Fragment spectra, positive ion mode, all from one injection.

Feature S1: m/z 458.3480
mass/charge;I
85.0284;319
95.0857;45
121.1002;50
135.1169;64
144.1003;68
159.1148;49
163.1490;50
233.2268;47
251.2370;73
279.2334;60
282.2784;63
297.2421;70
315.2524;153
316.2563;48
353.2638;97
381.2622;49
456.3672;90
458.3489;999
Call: acylcarnitine; CAR 18:1;O2; C25H47NO6; [M+H]+. Retention time: 343 s.
Annotated peaks: m/z 85.0284 C4H5O2+; m/z 95.0857 C7H11+; m/z 121.1002 C9H13+; m/z 135.1169 C10H15+; m/z 233.2268 C17H29+; m/z 251.2370 C17H31O+; m/z 282.2784 C18H36NO+; m/z 297.2421 C18H33O3+; m/z 315.2524 C18H35O4+; m/z 381.2622 C22H37O5+; m/z 458.3489 precursor

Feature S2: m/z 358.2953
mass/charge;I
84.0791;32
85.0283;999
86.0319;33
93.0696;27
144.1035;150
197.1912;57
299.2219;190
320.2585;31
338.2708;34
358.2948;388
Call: Composition C20H40NO4+; not identified further. (p = 1.00). Retention time: 349 s.
Annotated peaks: m/z 85.0283 C4H5O2+; m/z 299.2219 C17H31O4+; m/z 358.2948 precursor

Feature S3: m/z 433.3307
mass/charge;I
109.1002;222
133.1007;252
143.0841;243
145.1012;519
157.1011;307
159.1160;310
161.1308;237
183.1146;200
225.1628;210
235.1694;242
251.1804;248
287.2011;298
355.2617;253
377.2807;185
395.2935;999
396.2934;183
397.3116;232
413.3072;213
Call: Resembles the [M+H-2H2O]+ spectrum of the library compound (CC(CCCC(C)C1CCC2C3C(O)CC4CC(O)C(O)CC4(C)C3CC(O)C12C)C(=O)O, m/z 431.3156); the precursor differs by +H2. 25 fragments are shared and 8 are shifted. That gives C27H45O4+. The formula is firmer than the structure. Retention time: 350 s.
Annotated peaks: m/z 109.1002 C8H13+; m/z 133.1007 C10H13+; m/z 145.1012 C11H13+; m/z 157.1011 C12H13+; m/z 159.1160 C12H15+; m/z 225.1628 C17H21+; m/z 287.2011 C19H27O2+; m/z 355.2617 C24H35O2+

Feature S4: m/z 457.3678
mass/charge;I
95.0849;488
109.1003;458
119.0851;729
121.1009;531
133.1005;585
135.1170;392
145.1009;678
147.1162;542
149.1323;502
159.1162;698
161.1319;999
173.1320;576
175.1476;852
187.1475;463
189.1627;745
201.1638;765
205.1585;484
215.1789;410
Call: Ion C30H49O3+, likely [M+H]+ of C30H48O3; structure open. (p = 0.74). Retention time: 354 s.
Annotated peaks: m/z 95.0849 C7H11+; m/z 109.1003 C8H13+; m/z 119.0851 C9H11+; m/z 121.1009 C9H13+; m/z 133.1005 C10H13+; m/z 135.1170 C10H15+; m/z 145.1009 C11H13+; m/z 147.1162 C11H15+; m/z 149.1323 C11H17+; m/z 159.1162 C12H15+; m/z 161.1319 C12H17+; m/z 173.1320 C13H17+; m/z 175.1476 C13H19+; m/z 187.1475 C14H19+; m/z 189.1627 C14H21+; m/z 201.1638 C15H21+; m/z 205.1585 C14H21O+; m/z 215.1789 C16H23+

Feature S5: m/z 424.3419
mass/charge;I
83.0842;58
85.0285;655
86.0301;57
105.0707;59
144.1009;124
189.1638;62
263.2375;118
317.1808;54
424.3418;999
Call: Composition C25H46NO4+; not identified further. (p = 1.00). Retention time: 399 s.
Annotated peaks: m/z 85.0285 C4H5O2+; m/z 144.1009 C7H14NO2+; m/z 189.1638 C14H21+; m/z 263.2375 C18H31O+; m/z 424.3418 precursor

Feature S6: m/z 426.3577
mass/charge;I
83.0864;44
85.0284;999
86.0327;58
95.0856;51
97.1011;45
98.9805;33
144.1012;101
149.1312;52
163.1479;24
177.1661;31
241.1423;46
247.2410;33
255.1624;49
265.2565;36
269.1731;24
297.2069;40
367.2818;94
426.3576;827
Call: [M+H]+ of CAR 18:1, C25H47NO4; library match, given at the level the spectrum supports. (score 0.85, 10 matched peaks). Retention time: 423 s.
Annotated peaks: m/z 85.0284 C4H5O2+; m/z 95.0856 C7H11+; m/z 144.1012 C7H14NO2+; m/z 241.1423 C13H21O4+; m/z 247.2410 C18H31+; m/z 269.1731 C15H25O4+; m/z 367.2818 C22H39O4+; m/z 426.3576 precursor

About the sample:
Organism or sample type: Acinonyx jubatus
Acquired on: maXis
Study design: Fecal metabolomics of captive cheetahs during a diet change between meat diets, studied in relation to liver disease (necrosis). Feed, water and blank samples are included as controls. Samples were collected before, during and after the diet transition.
Health: healthy
Material: feces
Time: DAY 88
Method: C18 positive ESI maXis
Study: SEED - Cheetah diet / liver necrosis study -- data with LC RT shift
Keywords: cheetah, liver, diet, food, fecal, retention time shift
